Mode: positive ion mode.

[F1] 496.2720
496.2747/12 C26H42NO6S+ (precursor)
478.2623/42 C26H40NO5S+ (loss of H2O)
466.2616/18 C25H40NO5S+ (loss of CH2O)
460.2512/76 C26H38NO4S+ (loss of 2 H2O)
450.2678/5 C25H40NO4S+ (loss of CH2O2)
448.2511/100 C25H38NO4S+ (loss of CH4O2)
378.1726/4
353.2470/18 C24H33O2+
335.2365/81 C24H31O+
325.2519/4 C23H33O+
323.2365/52 C23H31O+
317.2260/27 C24H29+
307.2418/5 C23H31+
305.2260/26 C23H29+
293.2260/4 C22H29+
253.1583/12 C18H21O+
239.1792/4
235.1478/7 C18H19+
229.1588/3
227.1429/13 C16H19O+
225.1634/6 C17H21+
213.1635/4
211.1477/7 C16H19+
209.1323/11 C16H17+
208.0636/19 C7H14NO4S+
199.1481/7 C15H19+
197.1324/5 C15H17+
185.1325/6 C14H17+
171.1166/4
159.1167/5 C12H15+
157.1010/4 C12H13+
147.1167/3
145.1010/7 C11H13+
126.0219/77 C2H8NO3S+
121.1012/7 C9H13+
85.0648/4 C5H9O+
ID: Composition C26H42NO6S+; not identified further. Likely class: Steroids and steroid derivatives. Estimated probability 0.99. tR 571 s.

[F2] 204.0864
204.0876/19 C8H14NO5+ (precursor)
186.0757/12 C8H12NO4+ (loss of H2O)
176.1142/3
168.0660/23 C8H10NO3+ (loss of 2 H2O)
144.0655/27 C6H10NO3+ (loss of C2H4O2)
139.9823/4
138.0549/100 C7H8NO2+ (loss of CH6O3)
126.0550/84 C6H8NO2+ (loss of C2H6O3)
109.0282/5 C6H5O2+ (loss of C2H9NO3)
105.9788/3
98.0602/5 C5H8NO+
85.0284/4
84.0444/27 C4H6NO+
83.0490/7
51.0219/2
51.0117/2
ID: [M+H-H2O]+ of N-acetylglucosamine (C8H15NO6); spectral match. O1C(O)C(NC(C)=O)C(O)C(O)C1CO. Class: Organooxygen compounds. tR 573 s.

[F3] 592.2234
574.2116/6 C26H40NO9S2+ (loss of H2O)
512.2682/11 C26H42NO7S+ (loss of SO3)
494.2569/32 C26H40NO6S+ (loss of H2O4S)
476.2463/37
464.2462/29 C25H38NO5S+
458.2356/20
446.2377/7
387.2541/6 C24H35O4+
369.2422/17 C24H33O3+
366.1652/4
351.2315/62 C24H31O2+
341.2487/7 C23H33O2+
339.2315/16 C23H31O2+
333.2209/65 C24H29O+
333.1801/3
323.2364/5 C23H31O+
321.2208/15 C23H29O+
315.2106/16 C24H27+
309.2207/3
309.1849/3
279.1335/15
267.1745/4
263.1794/3
253.1582/4 C18H21O+
237.1275/4 C17H17O+
227.1424/5 C16H19O+
209.1324/6 C16H17+
208.0638/7 C7H14NO4S+
185.0928/3
173.0965/3
159.0798/3
147.0808/3
133.0648/4
126.0219/100 C2H8NO3S+
85.0647/3
70.0651/6 C4H8N+
ID: Composition C26H42NO10S2+; not identified further. Likely class: Steroids and steroid derivatives. Estimated probability 0.95. tR 578 s.

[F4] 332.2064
332.2062/100 C16H30NO6+ (precursor)
314.2204/1
300.1799/1
296.2086/1
273.1330/20 C13H21O6+ (loss of C3H9N)
255.1221/3 C13H19O5+ (loss of C3H11NO)
227.1275/14 C12H19O4+
189.1121/33 C9H17O4+
171.1014/8 C9H15O3+
153.0911/2 C9H13O2+
144.1019/3 C7H14NO2+
143.1067/2 C8H15O2+
135.0806/1
125.0960/9 C8H13O+
107.0855/1
97.1011/3 C7H13+
85.0283/19 C4H5O2+
83.0854/1
60.0810/10 C3H10N+
55.0546/1
ID: [M+H]+ of CAR 9:1;O2, C16H29NO6 (rule-based lipid annotation). tR 577 s.

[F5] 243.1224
243.1208/36 C12H19O5+ (precursor)
225.1118/100 C12H17O4+ (loss of H2O)
207.1015/28 C12H15O3+ (loss of 2 H2O)
197.1303/15
189.0910/23 C12H13O2+ (loss of 3 H2O)
183.1016/27 C10H15O3+ (loss of C2H4O2)
179.1066/27 C11H15O2+ (loss of CH2O2 + H2O)
165.0910/19 C10H13O2+ (loss of C2H6O3)
163.1116/5 C11H15O+ (loss of CH4O4)
161.0960/29 C11H13O+ (loss of CH6O4)
161.0808/11 C7H13O4+ (loss of C5H6O)
147.0804/6 C10H11O+ (loss of C2H8O4)
145.1010/2
143.0703/45 C7H11O3+
137.0961/6 C9H13O+
135.1167/4 C10H15+
133.1012/12 C10H13+
132.1020/18
127.0391/2
125.0597/75 C7H9O2+
121.1011/6 C9H13+
119.0855/15 C9H11+
117.0699/4
115.0753/5 C6H11O2+
109.0284/23 C6H5O2+
99.0440/2
97.0647/9 C6H9O+
91.0542/3
86.0963/13
84.0443/11
83.0492/3
81.0334/5 C5H5O+
79.0541/5 C6H7+
73.0649/3
69.0700/18 C5H9+
67.0543/4
ID: Level 4: C12H19O5+. tR 575 s.

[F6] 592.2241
574.2133/6 C26H40NO9S2+ (loss of H2O)
494.2563/30 C26H40NO6S+ (loss of H2O4S)
476.2461/38
464.2463/29 C25H38NO5S+
458.2357/22
446.2344/7 C25H36NO4S+
369.2422/18 C24H33O3+
351.2314/61 C24H31O2+
339.2317/14 C23H31O2+
333.2209/66 C24H29O+
321.2205/14 C23H29O+
315.2105/17 C24H27+
309.2217/3
309.1861/2
305.2263/4
293.1896/3
267.1740/3
259.1485/3
253.1585/6 C18H21O+
251.1433/2
241.1589/3
229.1585/3
227.1431/4 C16H19O+
223.1481/3
211.1482/3
209.1328/6 C16H17+
208.0632/6 C7H14NO4S+
199.1485/3
173.0964/3
147.0805/4
135.0806/3
133.0648/4 C9H9O+
126.0219/100 C2H8NO3S+
107.0852/2
85.0648/4
52.9159/2
ID: Composition C26H42NO10S2+; not identified further. Likely class: Steroids and steroid derivatives. Estimated probability 0.95. tR 571 s.

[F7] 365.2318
365.2321/100 C21H33O5+ (precursor)
348.1074/4
347.2216/31 C21H31O4+ (loss of H2O)
330.0967/4
329.2107/27 C21H29O3+ (loss of 2 H2O)
312.0878/2
311.2000/17 C21H27O2+ (loss of 3 H2O)
301.1465/3
299.1995/6 C20H27O2+ (loss of CH6O3)
293.1891/7 C21H25O+ (loss of H8O4)
287.2004/7 C19H27O2+ (loss of C2H6O3)
285.1844/3 C19H25O2+ (loss of C2H8O3)
284.0914/7
283.2039/2
283.1363/5
281.1896/3 C20H25O+ (loss of CH8O4)
275.1799/2 C21H23+ (loss of H10O5)
269.1895/19 C19H25O+ (loss of C2H8O4)
268.0956/2
267.1742/3 C19H23O+ (loss of C2H10O4)
251.1791/9 C19H23+
184.0607/3
175.1119/2 C12H15O+
173.0957/2 C12H13O+
166.0499/5
159.1168/2 C12H15+
153.0910/2 C9H13O2+
147.1168/33 C11H15+
145.1013/3 C11H13+
133.1009/3 C10H13+
119.0854/4 C9H11+
105.0698/4 C8H9+
95.0855/2 C7H11+
93.0698/3 C7H9+
91.0537/2 C7H7+
81.0698/4 C6H9+
ID: Composition C21H33O5+; not identified further. Estimated probability 1.00. tR 573 s.

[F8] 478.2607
478.2618/54 C26H40NO5S+ (precursor)
460.2513/90 C26H38NO4S+ (loss of H2O)
448.2510/26 C25H38NO4S+ (loss of CH2O)
378.1730/4
353.2470/21 C24H33O2+
335.2364/100 C24H31O+
323.2365/14 C23H31O+
317.2259/36 C24H29+
307.2415/6 C23H31+
305.2261/9 C23H29+
293.2262/4 C22H29+
253.1584/15 C18H21O+
241.1583/4 C17H21O+
239.1789/4 C18H23+
235.1478/11 C18H19+
229.1585/6 C16H21O+
227.1428/11 C16H19O+
225.1634/7 C17H21+
211.1480/8 C16H19+
209.1324/8 C16H17+
208.0636/27 C7H14NO4S+
199.1478/8 C15H19+
197.1324/9 C15H17+
185.1323/5 C14H17+
183.1169/4
173.1323/5 C13H17+
171.1168/5 C13H15+
159.1167/9 C12H15+
157.1011/4 C12H13+
147.1166/4
145.1011/6 C11H13+
143.0854/4
133.1012/4
126.0219/61 C2H8NO3S+
121.1011/6 C9H13+
85.0648/5 C5H9O+
ID: Composition C26H40NO5S+; not identified further. Likely class: Steroids and steroid derivatives. May be an in-source fragment. Estimated probability 1.00. tR 572 s.

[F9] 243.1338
243.1338/25 C11H19N2O4+ (precursor)
225.1236/5 C11H17N2O3+ (loss of H2O)
197.1284/93 C10H17N2O2+ (loss of CH2O2)
152.1069/1
141.0658/8 C6H9N2O2+
132.1019/100 C6H14NO2+
129.0658/7 C5H9N2O2+
113.0709/1
86.0964/82 C5H12N+
84.0444/57 C4H6NO+
ID: Composition C11H19N2O4+; not identified further. Likely class: Carboxylic acids and derivatives. Estimated probability 1.00. tR 567 s.

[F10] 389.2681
389.2724/29 C24H37O4+ (precursor)
371.2574/76 C24H35O3+ (loss of H2O)
371.1833/6
359.2581/11 C23H35O3+ (loss of CH2O)
353.2471/100 C24H33O2+ (loss of 2 H2O)
353.1750/6
343.2628/24 C23H35O2+ (loss of CH2O2)
341.2472/50 C23H33O2+ (loss of CH4O2)
335.2358/22 C24H31O+ (loss of 3 H2O)
317.2267/11 C24H29+ (loss of H8O4)
271.1691/8 C18H23O2+
253.1591/6
247.1696/6 C16H23O2+
245.1534/7 C16H21O2+
225.1634/6 C17H21+
221.1536/6 C14H21O2+
211.1482/8 C16H19+
177.1273/6 C12H17O+
171.1162/5 C13H15+
161.0958/6 C11H13O+
159.1169/7 C12H15+
157.1011/8 C12H13+
149.0961/6 C10H13O+
147.1169/6 C11H15+
147.0805/6 C10H11O+
145.1013/13 C11H13+
135.0802/5 C9H11O+
133.1013/8 C10H13+
121.1012/10 C9H13+
121.0649/6 C8H9O+
119.0855/9 C9H11+
109.0647/10 C7H9O+
95.0493/5 C6H7O+
93.0699/6 C7H9+
84.0808/7
81.0700/7 C6H9+
ID: Composition C24H37O4+; not identified further. Estimated probability 1.00. tR 570 s.

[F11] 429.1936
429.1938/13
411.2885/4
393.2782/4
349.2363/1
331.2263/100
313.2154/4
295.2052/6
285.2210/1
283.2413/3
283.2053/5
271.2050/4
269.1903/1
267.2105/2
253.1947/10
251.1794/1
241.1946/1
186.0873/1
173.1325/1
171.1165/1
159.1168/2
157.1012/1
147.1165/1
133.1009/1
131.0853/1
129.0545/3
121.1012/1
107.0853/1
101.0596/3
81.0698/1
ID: Unassigned. tR 571 s.

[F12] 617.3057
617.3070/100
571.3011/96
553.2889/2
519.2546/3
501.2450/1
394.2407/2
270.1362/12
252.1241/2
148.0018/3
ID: No annotation. tR 574 s.

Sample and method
Source: Homo sapiens
Sample: material: meconium; method: LC-MS/MS positive, data-dependent MS2 setting IE0
Data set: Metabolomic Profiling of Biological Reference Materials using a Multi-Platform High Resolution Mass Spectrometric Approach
Keywords: Metabolomics, Biofluid
Accession: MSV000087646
